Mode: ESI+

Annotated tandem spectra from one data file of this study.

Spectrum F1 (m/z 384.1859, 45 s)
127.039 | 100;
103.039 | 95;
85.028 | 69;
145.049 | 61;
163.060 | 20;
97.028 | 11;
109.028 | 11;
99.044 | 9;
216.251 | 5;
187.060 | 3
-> C15H30NO10+; most likely C15H26O10 as [M+NH4]+. No structure assigned. Likely class: Saccharolipids. (p = 1.00).
Candidates for C15H26O10 [M+NH4]+, with the chance of each: CC(C)OC1OC(COC(=O)CC(C)(O)CC(=O)O)C(O)C(O)C1O, p=22%; CC(C)OC1OC(CO)C(OC(=O)CC(C)(O)CC(=O)O)C(O)C1O, p=13%; not listed, p=65%

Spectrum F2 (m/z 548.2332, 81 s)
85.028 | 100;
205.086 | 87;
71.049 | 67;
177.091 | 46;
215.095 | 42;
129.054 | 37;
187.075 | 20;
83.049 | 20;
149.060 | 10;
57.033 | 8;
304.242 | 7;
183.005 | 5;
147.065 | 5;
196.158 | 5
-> The ion is C24H38NO13+. Likely class: Organooxygen compounds. (p = 1.00)

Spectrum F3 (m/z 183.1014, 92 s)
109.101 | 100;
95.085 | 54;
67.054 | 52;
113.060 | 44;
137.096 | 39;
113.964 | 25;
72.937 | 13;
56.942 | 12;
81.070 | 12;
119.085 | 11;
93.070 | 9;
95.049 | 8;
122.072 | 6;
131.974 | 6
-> The ion is C10H15O3+. (p = 1.00)

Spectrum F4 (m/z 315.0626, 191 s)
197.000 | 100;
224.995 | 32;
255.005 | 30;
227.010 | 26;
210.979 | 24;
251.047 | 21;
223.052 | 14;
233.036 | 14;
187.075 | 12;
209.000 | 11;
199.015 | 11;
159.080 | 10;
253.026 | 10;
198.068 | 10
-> C14H16ClO6+; most likely C14H15ClO6 as [M+H]+. No structure assigned. (p = 0.98).
Candidates for C14H15ClO6 [M+H]+, with the chance of each: CC(O)CC(O)Cc1cc2c(Cl)c(O)cc(O)c2c(=O)o1, p=20%; CC(O)CC(O)Cc1cc2cc(O)c(Cl)c(O)c2c(=O)o1 (in silico), p=4%; not listed, p=76%

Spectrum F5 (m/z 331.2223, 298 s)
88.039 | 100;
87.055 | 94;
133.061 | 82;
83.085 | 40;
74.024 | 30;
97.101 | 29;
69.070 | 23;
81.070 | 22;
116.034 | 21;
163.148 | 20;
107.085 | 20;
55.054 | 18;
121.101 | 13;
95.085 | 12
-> C16H31N2O5+; most likely C16H30N2O5 as [M+H]+. No structure assigned. Likely class: Carboxylic acids and derivatives. (p = 0.97)

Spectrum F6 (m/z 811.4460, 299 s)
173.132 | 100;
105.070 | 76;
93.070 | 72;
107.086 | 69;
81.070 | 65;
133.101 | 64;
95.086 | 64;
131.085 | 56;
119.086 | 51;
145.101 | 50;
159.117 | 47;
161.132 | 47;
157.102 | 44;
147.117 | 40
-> The ion is C42H67O15+. Likely class: Prenol lipids. (p = 0.91)

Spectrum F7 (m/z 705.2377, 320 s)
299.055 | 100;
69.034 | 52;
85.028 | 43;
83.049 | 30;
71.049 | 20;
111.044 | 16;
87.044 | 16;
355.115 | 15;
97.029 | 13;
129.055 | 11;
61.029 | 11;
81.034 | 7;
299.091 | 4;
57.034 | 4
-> The ion is C34H41O16+. Likely class: Flavonoids. (p = 0.98)

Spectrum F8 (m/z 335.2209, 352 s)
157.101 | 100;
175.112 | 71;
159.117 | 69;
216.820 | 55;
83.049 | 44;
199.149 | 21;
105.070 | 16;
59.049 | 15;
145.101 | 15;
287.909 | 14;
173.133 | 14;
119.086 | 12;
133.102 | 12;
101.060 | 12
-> The ion is C20H31O4+. (p = 1.00)

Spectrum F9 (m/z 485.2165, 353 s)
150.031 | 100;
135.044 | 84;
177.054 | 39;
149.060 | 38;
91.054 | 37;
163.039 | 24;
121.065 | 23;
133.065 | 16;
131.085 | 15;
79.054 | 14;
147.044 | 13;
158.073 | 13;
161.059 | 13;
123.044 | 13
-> The ion is C27H33O8+. (p = 1.00)

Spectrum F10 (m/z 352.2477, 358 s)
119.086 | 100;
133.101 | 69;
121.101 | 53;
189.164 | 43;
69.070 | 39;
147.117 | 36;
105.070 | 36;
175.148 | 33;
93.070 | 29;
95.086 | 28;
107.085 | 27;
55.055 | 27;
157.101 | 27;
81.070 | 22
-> C20H34NO4+; most likely C20H30O4 as [M+NH4]+. No structure assigned. Likely class: Prenol lipids. (p = 0.98).
Candidates for C20H30O4 [M+NH4]+, with the chance of each: Crispanone, CC=C(C)C(=O)OC1C=C(C)CCC2(O)C(C(C)C)CC(=O)C12C, p=11%; Lapidine, CC=C(C)C(=O)OC1CC(C)=CC(=O)C2(C)CCC(O)(C(C)C)C12, p=11%; not listed, p=78%
